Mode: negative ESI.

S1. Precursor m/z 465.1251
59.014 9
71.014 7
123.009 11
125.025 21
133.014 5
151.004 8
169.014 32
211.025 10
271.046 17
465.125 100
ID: Likely formula C18H26O14 ([M-H]-, ion C18H25O14-). Energy setting: 27.5.
Peak assignments: 465.125 = precursor; 271.046 = C11H11O8- loss of C7H14O6; 211.025 = C9H7O6-; 169.014 = C7H5O5-; 133.014 = C4H5O5-; 125.025 = C6H5O3-; 71.014 = C3H3O2-; 59.014 = C2H3O2-

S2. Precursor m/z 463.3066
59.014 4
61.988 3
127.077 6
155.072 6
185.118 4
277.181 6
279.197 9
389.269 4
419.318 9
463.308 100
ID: Formula only (level 4): ion C27H43O6-; adduct uncertain. Energy setting: 27.5.
Peak assignments: 463.308 = precursor; 419.318 = C26H43O4- loss of CO2; 389.269 = C24H37O4- loss of C3H6O2; 279.197 = C17H27O3- loss of C10H16O3; 277.181 = C17H25O3- loss of C10H18O3; 185.118 = C10H17O3-; 155.072 = C8H11O3-; 127.077 = C7H11O2-; 59.014 = C2H3O2-

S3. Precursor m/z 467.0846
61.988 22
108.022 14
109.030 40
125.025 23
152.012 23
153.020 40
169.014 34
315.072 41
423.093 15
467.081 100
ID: Ion formula C20H19O13-; adduct and structure open. Energy setting: 27.5.
Peak assignments: 467.081 = precursor; 423.093 = C19H19O11- loss of CO2; 315.072 = C13H15O9- loss of C7H4O4; 169.014 = C7H5O5-; 153.020 = C7H5O4-; 152.012 = C7H4O4-•; 125.025 = C6H5O3-; 109.030 = C6H5O2-; 108.022 = C6H4O2-•

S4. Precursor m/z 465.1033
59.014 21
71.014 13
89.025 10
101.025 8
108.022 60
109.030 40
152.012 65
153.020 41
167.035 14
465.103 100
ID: Likely formula C21H22O12 ([M-H]-, ion C21H21O12-). Likely class: Tannins. Energy setting: 27.5.
Chance of each structure for C21H22O12 [M-H]-: COc1cc(C(=O)OCC2OC(Oc3ccc(O)c(C(=O)O)c3)C(O)C(O)C2O)ccc1O (0.30); COc1cc(C(=O)O)ccc1OC1OC(COC(=O)c2cc(O)ccc2O)C(O)C(O)C1O (0.05); not listed (0.65)
Peak assignments: 465.103 = precursor; 167.035 = C8H7O4-; 153.020 = C7H5O4-; 152.012 = C7H4O4-•; 109.030 = C6H5O2-; 108.022 = C6H4O2-•; 101.025 = C4H5O3-; 89.025 = C3H5O3-; 71.014 = C3H3O2-; 59.014 = C2H3O2-

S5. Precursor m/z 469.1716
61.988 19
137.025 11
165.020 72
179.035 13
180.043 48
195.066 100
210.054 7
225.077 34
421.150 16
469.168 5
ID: Ion formula C22H29O11-; adduct and structure open. Energy setting: 27.5.
Peak assignments: 469.168 = precursor; 421.150 = C21H25O9- loss of CH4O2; 225.077 = C11H13O5-; 195.066 = C10H11O4-; 180.043 = C9H8O4-•; 179.035 = C9H7O4-; 165.020 = C8H5O4-; 137.025 = C7H5O3-

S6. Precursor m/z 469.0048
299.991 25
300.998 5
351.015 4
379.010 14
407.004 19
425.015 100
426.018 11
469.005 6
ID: Likely formula C21H10O13 ([M-H]-, ion C21H9O13-). Likely class: Tannins. Energy setting: 27.5.
Chance of each structure for C21H10O13 [M-H]-: Flavogallonic acid, O=C(O)c1cc(O)c(O)c(O)c1-c1c(O)c(O)c2oc(=O)c3cc(O)c(O)c4oc(=O)c1c2c43 (0.44); Valoneic acid dilactone, O=C(O)c1cc(O)c(O)c(O)c1Oc1cc2c(=O)oc3c(O)c(O)cc4c(=O)oc(c1O)c2c34 (0.08); not listed (0.48)

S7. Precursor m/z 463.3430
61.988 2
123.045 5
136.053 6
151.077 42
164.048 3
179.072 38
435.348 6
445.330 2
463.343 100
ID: Likely formula C28H48O5 ([M-H]-, ion C28H47O5-). Likely class: Prenol lipids. Energy setting: 27.5.
Peak assignments: 463.343 = precursor; 435.348 = C27H47O4- loss of CO; 179.072 = C10H11O3-; 151.077 = C9H11O2-; 136.053 = C8H8O2-•; 123.045 = C7H7O2-

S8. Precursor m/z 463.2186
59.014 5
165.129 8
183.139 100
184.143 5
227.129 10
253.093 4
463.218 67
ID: Likely formula C21H36O11 ([M-H]-, ion C21H35O11-). Energy setting: 27.5.
Peak assignments: 463.218 = precursor; 253.093 = C9H17O8-; 227.129 = C12H19O4-; 183.139 = C11H19O2-; 165.129 = C11H17O-; 59.014 = C2H3O2-

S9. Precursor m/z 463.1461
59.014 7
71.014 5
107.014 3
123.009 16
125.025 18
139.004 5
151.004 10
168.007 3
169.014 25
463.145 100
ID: Likely formula C19H28O13 ([M-H]-, ion C19H27O13-). Energy setting: 27.5.
Peak assignments: 463.145 = precursor; 169.014 = C7H5O5-; 168.007 = C7H4O5-•; 125.025 = C6H5O3-; 71.014 = C3H3O2-; 59.014 = C2H3O2-

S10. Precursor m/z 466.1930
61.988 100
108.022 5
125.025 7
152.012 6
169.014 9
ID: Precursor ion composition C19H32NO12-; no structure assigned. Energy setting: 27.5.
Peak assignments: 169.014 = C7H5O5-; 125.025 = C6H5O3-

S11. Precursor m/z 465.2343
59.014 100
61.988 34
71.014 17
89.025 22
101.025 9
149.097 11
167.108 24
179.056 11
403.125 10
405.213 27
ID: Ion formula C21H37O11-; adduct and structure open. Energy setting: 27.5.
Peak assignments: 405.213 = C19H33O9- loss of C2H4O2; 179.056 = C6H11O6-; 167.108 = C10H15O2-; 149.097 = C10H13O-; 101.025 = C4H5O3-; 89.025 = C3H5O3-; 71.014 = C3H3O2-; 59.014 = C2H3O2-

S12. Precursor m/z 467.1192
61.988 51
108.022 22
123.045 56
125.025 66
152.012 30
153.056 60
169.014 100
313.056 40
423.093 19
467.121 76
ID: Ion formula C21H23O12-; adduct and structure open. Energy setting: 27.5.
Peak assignments: 467.121 = precursor; 423.093 = C19H19O11- loss of C2H4O; 313.056 = C13H13O9- loss of C8H10O3; 169.014 = C7H5O5-; 153.056 = C8H9O3-; 152.012 = C7H4O4-•; 125.025 = C6H5O3-; 123.045 = C7H7O2-; 108.022 = C6H4O2-•

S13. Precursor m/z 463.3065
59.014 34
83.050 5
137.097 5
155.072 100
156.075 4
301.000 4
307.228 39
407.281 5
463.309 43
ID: Tentative composition C27H43O6-. Energy setting: 27.5.
Peak assignments: 463.309 = precursor; 407.281 = C24H39O5- loss of C3H4O; 307.228 = C19H31O3- loss of C8H12O3; 155.072 = C8H11O3-; 137.097 = C9H13O-; 83.050 = C5H7O-; 59.014 = C2H3O2-

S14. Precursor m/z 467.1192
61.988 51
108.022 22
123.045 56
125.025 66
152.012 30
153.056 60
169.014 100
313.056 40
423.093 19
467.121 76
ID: Ion formula C21H23O12-; adduct and structure open. Energy setting: 27.5.
Peak assignments: 467.121 = precursor; 423.093 = C19H19O11- loss of C2H4O; 313.056 = C13H13O9- loss of C8H10O3; 169.014 = C7H5O5-; 153.056 = C8H9O3-; 152.012 = C7H4O4-•; 125.025 = C6H5O3-; 123.045 = C7H7O2-; 108.022 = C6H4O2-•

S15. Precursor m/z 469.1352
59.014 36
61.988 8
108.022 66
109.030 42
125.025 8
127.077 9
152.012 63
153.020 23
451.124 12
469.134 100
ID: Tentative composition C21H25O12-. Energy setting: 27.5.
Peak assignments: 469.134 = precursor; 451.124 = C21H23O11- loss of H2O; 153.020 = C7H5O4-; 152.012 = C7H4O4-•; 127.077 = C7H11O2-; 125.025 = C6H5O3-; 109.030 = C6H5O2-; 108.022 = C6H4O2-•; 59.014 = C2H3O2-

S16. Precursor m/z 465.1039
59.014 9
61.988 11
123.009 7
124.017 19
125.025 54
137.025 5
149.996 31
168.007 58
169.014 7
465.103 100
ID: Ion formula C21H21O12-; adduct and structure open. Energy setting: 27.5.
Peak assignments: 465.103 = precursor; 169.014 = C7H5O5-; 168.007 = C7H4O5-•; 137.025 = C7H5O3-; 125.025 = C6H5O3-; 124.017 = C6H4O3-•; 59.014 = C2H3O2-

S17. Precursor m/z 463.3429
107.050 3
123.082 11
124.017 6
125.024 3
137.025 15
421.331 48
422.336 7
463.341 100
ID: Likely formula C28H48O5 ([M-H]-, ion C28H47O5-). Likely class: Prenol lipids. Energy setting: 27.5.
Peak assignments: 463.341 = precursor; 421.331 = C26H45O4- loss of C2H2O; 137.025 = C7H5O3-; 125.024 = C6H5O3-; 124.017 = C6H4O3-•; 123.082 = C8H11O-; 107.050 = C7H7O-

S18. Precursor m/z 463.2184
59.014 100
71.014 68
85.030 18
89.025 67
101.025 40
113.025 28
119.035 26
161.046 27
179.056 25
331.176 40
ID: Likely formula C21H36O11 ([M-H]-, ion C21H35O11-). Likely class: Prenol lipids. Energy setting: 27.5.
Peak assignments: 331.176 = C16H27O7- loss of C5H8O4; 179.056 = C6H11O6-; 161.046 = C6H9O5-; 119.035 = C4H7O4-; 113.025 = C5H5O3-; 101.025 = C4H5O3-; 89.025 = C3H5O3-; 85.030 = C4H5O2-; 71.014 = C3H3O2-; 59.014 = C2H3O2-

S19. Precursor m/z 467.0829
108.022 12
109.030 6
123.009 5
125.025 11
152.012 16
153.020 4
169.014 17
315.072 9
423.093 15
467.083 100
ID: Likely formula C20H20O13 ([M-H]-, ion C20H19O13-). Energy setting: 27.5.
Peak assignments: 467.083 = precursor; 423.093 = C19H19O11- loss of CO2; 315.072 = C13H15O9- loss of C7H4O4; 169.014 = C7H5O5-; 153.020 = C7H5O4-; 152.012 = C7H4O4-•; 125.025 = C6H5O3-; 109.030 = C6H5O2-; 108.022 = C6H4O2-•

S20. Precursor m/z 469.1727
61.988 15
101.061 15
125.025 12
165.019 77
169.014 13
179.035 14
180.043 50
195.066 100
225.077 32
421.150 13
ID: Ion formula C22H29O11-; adduct and structure open. Energy setting: 27.5.
Peak assignments: 421.150 = C21H25O9- loss of CH4O2; 225.077 = C11H13O5-; 195.066 = C10H11O4-; 180.043 = C9H8O4-•; 179.035 = C9H7O4-; 169.014 = C7H5O5-; 165.019 = C8H5O4-; 125.025 = C6H5O3-; 101.061 = C5H9O2-

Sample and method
Source given for the study: Quercus aliena var. acutiserrata
Acquired on: Q Exactive
Data set: Reference metabolome of Quercus aliena var. acutiserrata, several tissues, redundant spectra removed
